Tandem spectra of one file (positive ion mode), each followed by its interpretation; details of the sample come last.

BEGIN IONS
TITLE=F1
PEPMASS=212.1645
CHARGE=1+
149.1324 100 C11H17+ (CH5NO2 lost)
81.0700 83 C6H9+ (C6H13NO2 lost)
93.0699 62 C7H9+ (C5H13NO2 lost)
159.1168 45 C12H15+ (2 H2O + NH3 lost)
195.1378 37 C12H19O2+ (NH3 lost)
107.0855 34 C8H11+ (C4H11NO2 lost)
135.1167 30 C10H15+ (C2H7NO2 lost)
121.1011 26 C9H13+ (C3H9NO2 lost)
177.1273 24 C12H17O+ (H2O + NH3 lost)
95.0855 23 C7H11+ (C5H11NO2 lost)
133.1011 20 C10H13+ (C2H9NO2 lost)
79.0544 19 C6H7+ (C6H15NO2 lost)
212.1647 19 precursor
97.0648 19 C6H9O+ (C6H13NO lost)
83.0856 18 C6H11+ (C6H11NO2 lost)
131.0855 14 C10H11+ (C2H11NO2 lost)
111.0804 14 C7H11O+ (C5H11NO lost)
91.0542 13 C7H7+ (C5H15NO2 lost)
117.0698 11 C9H9+ (C3H13NO2 lost)
83.0492 7 C5H7O+ (C7H15NO lost)
105.0699 6 C8H9+ (C4H13NO2 lost)
85.0648 6 C5H9O+ (C7H13NO lost)
END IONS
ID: Ion formula C12H22NO2+; adduct and structure open. Elutes at 6.8 min.

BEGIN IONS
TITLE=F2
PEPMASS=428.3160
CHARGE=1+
428.3157 100 precursor
410.3051 17 C27H40NO2+ (H2O lost)
285.1847 14 C19H25O2+ (C8H17NO lost)
133.1011 12 C10H13+
126.1276 4 C8H16N+
267.1743 2 C19H23O+ (C8H19NO2 lost)
124.1120 2 C8H14N+
191.1063 1 C12H15O2+
393.1986 1
393.1468 1
375.1807 1
249.1653 1
365.1581 1
347.1857 1
161.0958 1 C11H13O+
239.1795 1 C18H23+ (C9H19NO3 lost)
173.0957 1 C12H13O+
114.0913 1 C6H12NO+
145.1010 1 C11H13+
81.0701 1 C6H9+
123.0804 1 C8H11O+
347.1486 1
END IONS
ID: Likely formula C27H41NO3 ([M+H]+, ion C27H42NO3+). Elutes at 6.8 min.
Chance of each structure for C27H41NO3 [M+H]+: CC1CCC2(NC1)OC1CC3C4C(=O)C=C5CC(O)CCC5(C)C4CCC3(C)C1C2C: 17% | other: 83%

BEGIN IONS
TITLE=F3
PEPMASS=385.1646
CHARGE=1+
385.1646 100 precursor
269.1169 45 C17H17O3+ (C5H8O3 lost)
367.1549 37 C22H23O5+ (H2O lost)
251.1063 35 C17H15O2+ (C5H10O4 lost)
225.0908 35 C15H13O2+ (C7H12O4 lost)
321.1477 34 C21H21O3+ (CH2O2 + H2O lost)
339.1593 30 C21H23O4+ (CH2O2 lost)
293.1531 24 C20H21O2+ (C2H4O4 lost)
223.1122 23 C16H15O+ (C6H10O5 lost)
253.0860 21 C16H13O3+ (C6H12O3 lost)
99.0440 17 C5H7O2+
349.1421 15
350.1677 14
279.1013 14 C18H15O3+ (C4H10O3 lost)
241.1218 12 C16H17O2+ (C6H8O4 lost)
165.0909 11 C10H13O2+
119.0852 10 C9H11+
197.0959 10 C14H13O+ (C8H12O5 lost)
325.1436 9 C20H21O4+ (C2H4O2 lost)
123.0803 9 C8H11O+
315.1221 9 C18H19O5+ (C4H6O lost)
209.0963 9 C15H13O+ (C7H12O5 lost)
END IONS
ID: Ion formula C22H25O6+; adduct and structure open. Elutes at 6.8 min.

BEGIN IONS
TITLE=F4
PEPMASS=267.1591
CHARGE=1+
221.1535 100 C14H21O2+ (CH2O2 lost)
161.1323 82 C12H17+ (C3H6O4 lost)
249.1484 34 C15H21O3+ (H2O lost)
203.1429 30 C14H19O+ (CH2O2 + H2O lost)
231.1378 20 C15H19O2+ (2 H2O lost)
119.0854 13 C9H11+ (C6H12O4 lost)
133.1009 13 C10H13+ (C5H10O4 lost)
207.1376 13 C13H19O2+ (C2H4O2 lost)
267.1593 12 precursor
189.1272 11 C13H17O+ (C2H6O3 lost)
147.1166 10 C11H15+ (C4H8O4 lost)
183.1014 10 C10H15O3+ (C5H8O lost)
145.1010 10 C11H13+ (C4H10O4 lost)
107.0854 10 C8H11+ (C7H12O4 lost)
105.0698 10 C8H9+ (C7H14O4 lost)
185.1324 10 C14H17+ (CH6O4 lost)
161.0962 9 C11H13O+ (C4H10O3 lost)
165.0907 9 C10H13O2+ (C5H10O2 lost)
175.1477 9 C13H19+ (C2H4O4 lost)
175.1118 8 C12H15O+ (C3H8O3 lost)
159.1169 8 C12H15+ (C3H8O4 lost)
121.1011 8 C9H13+ (C6H10O4 lost)
END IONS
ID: Likely formula C15H22O4 ([M+H]+, ion C15H23O4+). Elutes at 6.8 min.

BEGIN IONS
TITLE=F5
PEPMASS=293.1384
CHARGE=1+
221.0808 100 C12H13O4+ (C4H8O lost)
275.1277 99 C16H19O4+ (H2O lost)
233.0808 71 C13H13O4+ (C3H8O lost)
257.1171 31 C16H17O3+ (2 H2O lost)
293.1381 24 precursor
215.0702 19 C13H11O3+ (C3H10O2 lost)
205.0859 15 C12H13O3+ (C4H8O2 lost)
203.0701 10 C12H11O3+ (C4H10O2 lost)
231.1379 7 C15H19O2+ (CH2O3 lost)
229.1226 6 C15H17O2+ (CH2O2 + H2O lost)
187.0751 5 C12H11O2+ (C4H10O3 lost)
247.1326 5 C15H19O3+ (CH2O2 lost)
239.1065 4
191.0701 4
175.0753 4
235.0964 4
161.0959 3
217.0859 3
173.0596 3
189.0908 3
161.0596 2
219.0652 2
END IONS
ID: Likely formula C16H20O5 ([M+H]+, ion C16H21O5+). Elutes at 6.8 min.

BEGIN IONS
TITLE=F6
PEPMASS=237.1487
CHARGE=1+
237.1483 100 precursor
159.1168 23 C12H15+ (C2H6O3 lost)
181.0858 12 C10H13O3+ (C4H8 lost)
219.1376 10 C14H19O2+ (H2O lost)
177.1272 8 C12H17O+ (C2H4O2 lost)
163.0752 8 C10H11O2+ (C4H10O lost)
121.0647 5 C8H9O+ (C6H12O2 lost)
137.0596 5 C8H9O2+ (C6H12O lost)
191.1427 4 C13H19O+ (CH2O2 lost)
135.0803 4 C9H11O+ (C5H10O2 lost)
109.0647 4 C7H9O+ (C7H12O2 lost)
131.0854 4 C10H11+ (C4H10O3 lost)
93.0698 4 C7H9+ (C7H12O3 lost)
177.0910 4 C11H13O2+ (C3H8O lost)
173.1324 3 C13H17+ (CH2O2 + H2O lost)
139.0751 3 C8H11O2+ (C6H10O lost)
99.0440 3 C5H7O2+ (C9H14O lost)
133.1010 3 C10H13+ (C4H8O3 lost)
107.0854 3 C8H11+ (C6H10O3 lost)
119.0853 3 C9H11+ (C5H10O3 lost)
191.1062 3 C12H15O2+ (C2H6O lost)
121.1010 2 C9H13+ (C5H8O3 lost)
END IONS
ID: Likely formula C14H20O3 ([M+H]+, ion C14H21O3+). Elutes at 6.7 min.

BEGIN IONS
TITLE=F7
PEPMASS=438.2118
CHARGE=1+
403.1750 100 C22H27O7+ (H2O + NH3 lost)
421.1865 60 C22H29O8+ (NH3 lost)
357.1695 53 C21H25O5+ (CH7NO3 lost)
375.1804 48 C21H27O6+ (CH5NO2 lost)
385.1642 44 C22H25O6+ (2 H2O + NH3 lost)
385.2024 27
343.1542 27 C20H23O5+ (C2H9NO3 lost)
297.1485 23 C19H21O3+ (C3H11NO5 lost)
329.1750 23 C20H25O4+ (C2H7NO4 lost)
361.1646 23 C20H25O6+ (C2H7NO2 lost)
339.1588 22 C21H23O4+ (CH9NO4 lost)
403.2135 22
438.2060 19
375.1415 18
315.1587 17 C19H23O4+ (C3H9NO4 lost)
357.2071 17
341.1733 17
325.1430 17 C20H21O4+ (C2H11NO4 lost)
311.1635 16 C20H23O3+ (C2H9NO5 lost)
403.1348 16
389.1606 15
283.1328 15
END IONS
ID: Likely formula C22H28O8 ([M+NH4]+, ion C22H32NO8+). Elutes at 6.8 min.

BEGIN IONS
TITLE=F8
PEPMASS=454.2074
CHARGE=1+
419.1689 100 C22H27O8+ (H2O + NH3 lost)
437.1761 65
391.1728 54
373.1645 52 C21H25O6+ (CH7NO3 lost)
419.2102 51
401.1580 50
405.1519 42
401.1964 42
359.1484 31 C20H23O6+ (C2H9NO3 lost)
373.2016 29
355.1925 28
313.1433 28 C19H21O4+ (C3H11NO5 lost)
123.0804 26 C8H11O+
331.1537 25 C19H23O5+ (C3H9NO4 lost)
341.1380 24 C20H21O5+ (C2H11NO4 lost)
327.1590 24 C20H23O4+ (C2H9NO5 lost)
109.0648 23 C7H9O+
285.1485 22 C18H21O3+ (C4H11NO6 lost)
355.1507 22
345.1703 22 C20H25O5+ (C2H7NO4 lost)
119.0857 21 C9H11+
107.0854 20 C8H11+
END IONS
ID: Likely formula C22H28O9 ([M+NH4]+, ion C22H32NO9+). Elutes at 6.7 min.

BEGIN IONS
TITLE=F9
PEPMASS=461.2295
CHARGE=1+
84.0808 100 C5H10N+
182.1175 41 C10H16NO2+
235.0977 40 C14H11N4+
207.0916 19 C14H11N2+
210.1124 18 C11H16NO3+
99.0440 13 C5H7O2+
164.1069 7 C10H14NO+
190.0649 4 C14H8N+
192.1017 4
180.0807 4
252.1243 3
206.0837 2
END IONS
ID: Ion formula C25H29N6O3+; adduct and structure open. Likely class: Benzene and substituted derivatives. Elutes at 6.8 min.

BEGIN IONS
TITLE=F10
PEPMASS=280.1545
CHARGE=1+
217.1223 100 C14H17O2+ (CH5NO2 lost)
171.1167 16 C13H15+ (C2H7NO4 lost)
280.1517 15 precursor
101.0597 6 C5H9O2+ (C10H13NO2 lost)
182.0447 3
199.1113 2
END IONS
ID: Ion formula C15H22NO4+; adduct and structure open. Elutes at 6.9 min.

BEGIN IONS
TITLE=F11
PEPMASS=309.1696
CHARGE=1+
309.1692 100 precursor
291.1588 58 C17H23O4+ (H2O lost)
273.1483 42 C17H21O3+ (2 H2O lost)
245.1534 31 C16H21O2+ (CH2O2 + H2O lost)
263.1641 31 C16H23O3+ (CH2O2 lost)
99.0441 30 C5H7O2+
221.1532 27 C14H21O2+ (C3H4O3 lost)
203.1431 24 C14H19O+ (C3H6O4 lost)
231.1381 22 C15H19O2+ (C2H6O3 lost)
175.1116 19 C12H15O+ (C5H10O4 lost)
149.0961 16 C10H13O+ (C7H12O4 lost)
203.1062 15 C13H15O2+ (C4H10O3 lost)
119.0854 14 C9H11+ (C8H14O5 lost)
185.1322 13 C14H17+ (C3H8O5 lost)
95.0855 13 C7H11+
123.0803 13 C8H11O+ (C9H14O4 lost)
107.0855 13 C8H11+
145.1010 13 C11H13+ (C6H12O5 lost)
217.1226 13 C14H17O2+ (C3H8O3 lost)
189.1268 13 C13H17O+ (C4H8O4 lost)
161.0959 13 C11H13O+ (C6H12O4 lost)
189.0907 12 C12H13O2+ (C5H12O3 lost)
END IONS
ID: Ion formula C17H25O5+; adduct and structure open. Elutes at 6.8 min.

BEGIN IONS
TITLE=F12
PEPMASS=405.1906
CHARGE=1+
405.1905 100 precursor
387.1808 59 C22H27O6+ (H2O lost)
341.1747 42 C21H25O4+ (CH2O2 + H2O lost)
359.1852 31 C21H27O5+ (CH2O2 lost)
369.1697 28 C22H25O5+ (2 H2O lost)
299.1643 23 C19H23O3+ (C3H6O4 lost)
345.1700 23 C20H25O5+ (C2H4O2 lost)
123.0804 22 C8H11O+
281.1538 21 C19H21O2+ (C3H8O5 lost)
323.1638 21 C21H23O3+ (CH6O4 lost)
327.1596 20 C20H23O4+ (C2H6O3 lost)
135.0806 20 C9H11O+
119.0857 20 C9H11+
173.0963 20 C12H13O+
159.1168 19 C12H15+
295.1693 19 C20H23O2+ (C2H6O5 lost)
109.0648 18 C7H9O+
387.1410 18
388.1819 18
187.1115 18 C13H15O+
107.0854 18 C8H11+
299.1276 17 C18H19O4+ (C4H10O3 lost)
END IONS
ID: Ion formula C22H29O7+; adduct and structure open. Elutes at 6.8 min.

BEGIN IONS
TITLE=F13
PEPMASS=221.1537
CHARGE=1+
161.1324 100 C12H17+ (C2H4O2 lost)
221.1531 32 precursor
133.1011 18 C10H13+ (C4H8O2 lost)
119.0855 16 C9H11+ (C5H10O2 lost)
203.1427 12 C14H19O+ (H2O lost)
161.0961 12 C11H13O+ (C3H8O lost)
105.0698 11 C8H9+ (C6H12O2 lost)
147.1167 11 C11H15+ (C3H6O2 lost)
175.1116 11 C12H15O+ (C2H6O lost)
175.1479 9 C13H19+ (CH2O2 lost)
203.1058 9
107.0855 7 C8H11+ (C6H10O2 lost)
121.1011 7 C9H13+ (C5H8O2 lost)
179.1427 6 C12H19O+ (C2H2O lost)
159.1168 6 C12H15+ (C2H6O2 lost)
95.0855 5 C7H11+ (C7H10O2 lost)
161.0596 5
93.0699 5 C7H9+ (C7H12O2 lost)
175.0749 5
179.1066 5 C11H15O2+ (C3H6 lost)
147.0803 4 C10H11O+ (C4H10O lost)
81.0700 4 C6H9+ (C8H12O2 lost)
END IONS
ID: Ion formula C14H21O2+; adduct and structure open. Elutes at 6.8 min.

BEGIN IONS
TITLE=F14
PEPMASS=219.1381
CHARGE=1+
177.0909 100 C11H13O2+ (C3H6 lost)
219.1379 52 precursor
164.0831 26 C10H12O2+•
163.0753 17 C10H11O2+ (C4H8 lost)
191.1064 8 C12H15O2+ (C2H4 lost)
121.0647 5 C8H9O+ (C6H10O lost)
149.0960 5 C10H13O+ (C4H6O lost)
149.0597 4 C9H9O2+ (C5H10 lost)
135.0439 4 C8H7O2+ (C6H12 lost)
135.0802 3
159.0804 2
131.0854 2
END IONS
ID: Ion formula C14H19O2+; adduct and structure open. Elutes at 6.9 min.
Chance of each structure for C14H18O2 [M+H]+: 2,2,7,7-tetramethyl-3,6-dihydrofuro[3,2-g][1]benzofuran, CC1(C)Cc2ccc3c(c2O1)OC(C)(C)C3: 6% | 3,8-dimethyl-2,3,4,7,8,9-hexahydropyrano[2,3-g]chromene, CC1COc2cc3c(cc2C1)OCC(C)C3: 5% | 2,2-dimethyl-7-(2-methylprop-2-enoxy)-3H-1-benzofuran, C=C(C)COc1cccc2c1OC(C)(C)C2: 4% | other: 85%

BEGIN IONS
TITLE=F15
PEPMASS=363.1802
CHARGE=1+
363.1793 100 precursor
345.1696 74 C20H25O5+ (H2O lost)
299.1641 50 C19H23O3+ (CH2O2 + H2O lost)
317.1747 47 C19H25O4+ (CH2O2 lost)
327.1589 29 C20H23O4+ (2 H2O lost)
257.1535 28 C17H21O2+ (C3H6O4 lost)
271.1691 26 C18H23O2+ (C2H4O4 lost)
345.1326 25
229.1224 25 C15H17O2+ (C5H10O4 lost)
281.1534 23 C19H21O2+ (CH6O4 lost)
285.1486 23 C18H21O3+ (C2H6O3 lost)
157.1010 23 C12H13+
317.1380 21 C18H21O5+ (C2H6O lost)
257.1173 20 C16H17O3+ (C4H10O3 lost)
171.1167 20 C13H15+ (C7H12O6 lost)
215.1068 19 C14H15O2+ (C6H12O4 lost)
243.1382 18 C16H19O2+ (C4H8O4 lost)
303.1591 18 C18H23O4+ (C2H4O2 lost)
187.1115 18 C13H15O+ (C7H12O5 lost)
322.2016 18
145.1010 18 C11H13+
239.1431 18 C17H19O+ (C3H8O5 lost)
END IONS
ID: Ion formula C20H27O6+; adduct and structure open. Elutes at 6.7 min.

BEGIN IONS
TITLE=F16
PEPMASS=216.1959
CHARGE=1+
163.1481 100 C12H19+ (2 H2O + NH3 lost)
181.1586 49 C12H21O+ (H2O + NH3 lost)
83.0856 47 C6H11+ (C6H15NO2 lost)
97.1012 37 C7H13+ (C5H13NO2 lost)
107.0855 31 C8H11+ (C4H15NO2 lost)
81.0700 30 C6H9+ (C6H17NO2 lost)
198.1851 24 C12H24NO+ (H2O lost)
121.1011 24 C9H13+ (C3H13NO2 lost)
95.0855 21 C7H11+ (C5H15NO2 lost)
97.0648 19 C6H9O+ (C6H17NO lost)
111.0804 18 C7H11O+ (C5H15NO lost)
125.0960 15
93.0699 14 C7H9+ (C5H17NO2 lost)
216.1959 11 precursor
109.1012 10 C8H13+ (C4H13NO2 lost)
135.1167 9 C10H15+ (C2H11NO2 lost)
123.1167 9 C9H15+ (C3H11NO2 lost)
114.0913 7 C6H12NO+ (C6H14O lost)
139.1116 7 C9H15O+ (C3H11NO lost)
100.0756 6 C5H10NO+ (C7H16O lost)
85.0649 6 C5H9O+ (C7H17NO lost)
139.1479 4 C10H19+ (C2H7NO2 lost)
END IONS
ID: Ion formula C12H26NO2+; adduct and structure open. Elutes at 6.8 min.

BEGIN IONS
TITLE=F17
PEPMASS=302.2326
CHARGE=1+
228.1957 100 C13H26NO2+ (C3H6O2 lost)
130.0861 88 C6H12NO2+ (C10H20O2 lost)
302.2324 81 precursor
116.0705 25 C5H10NO2+ (C11H22O2 lost)
190.1071 6 C8H16NO4+ (C8H16 lost)
84.0444 6 C4H6NO+
88.0757 3
85.0284 3
END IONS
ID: Ion formula C16H32NO4+; adduct and structure open. Elutes at 6.9 min.

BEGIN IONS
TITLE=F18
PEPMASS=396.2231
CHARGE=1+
99.0440 100 C5H7O2+
125.0596 62 C7H9O2+
361.1649 40
75.0443 38 C3H7O2+
97.0648 36 C6H9O+
157.0860 31 C8H13O3+
379.1755 31
101.0597 28 C5H9O2+
333.1703 24
145.0859 23 C7H13O3+
315.1592 19
189.1121 18 C9H17O4+
343.1543 15
287.1281 15
333.1331 15
315.1229 14
129.0910 13 C7H13O2+
269.1177 13
361.2023 12
319.1546 11
301.1435 11
273.1487 11
END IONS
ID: Likely formula C17H30O9 ([M+NH4]+, ion C17H34NO9+). Elutes at 6.9 min.

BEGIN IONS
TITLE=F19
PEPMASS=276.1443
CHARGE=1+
155.0702 100 C8H11O3+ (C4H11NO3 lost)
259.1176 50 C12H19O6+ (NH3 lost)
87.0441 25 C4H7O2+ (C8H15NO4 lost)
173.0808 21 C8H13O4+ (C4H9NO2 lost)
276.1428 13 precursor
241.1069 10 C12H17O5+ (H2O + NH3 lost)
191.0915 3
145.0843 2
END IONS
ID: Ion formula C12H22NO6+; adduct and structure open. Elutes at 6.9 min.

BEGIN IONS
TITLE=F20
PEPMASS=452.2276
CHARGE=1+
417.1908 100 C23H29O7+ (H2O + NH3 lost)
399.1799 60 C23H27O6+ (2 H2O + NH3 lost)
435.2115 59
417.1504 45
371.1851 45 C22H27O5+ (CH7NO3 lost)
435.1596 39
389.2012 36
353.1747 35 C22H25O4+ (CH9NO4 lost)
389.1514 29
311.1639 25 C20H23O3+ (C3H11NO5 lost)
357.1692 24 C21H25O5+ (C2H9NO3 lost)
371.1473 22
381.1678 22
325.1748 21
329.1709 20
325.1433 20 C20H21O4+ (C3H13NO4 lost)
316.0015 20
399.1393 20
357.1360 19
343.1905 19 C21H27O4+ (C2H7NO4 lost)
339.1593 19 C21H23O4+ (C2H11NO4 lost)
329.1380 19
END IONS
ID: Likely formula C23H30O8 ([M+NH4]+, ion C23H34NO8+). Elutes at 6.7 min.

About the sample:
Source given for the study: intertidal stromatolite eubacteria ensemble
Acquired on: Q Exactive
Material: pool water (dissolved organic matter)
Site: S1
Method: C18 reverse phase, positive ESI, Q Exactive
Setting: stromatolite barrage pool
Project: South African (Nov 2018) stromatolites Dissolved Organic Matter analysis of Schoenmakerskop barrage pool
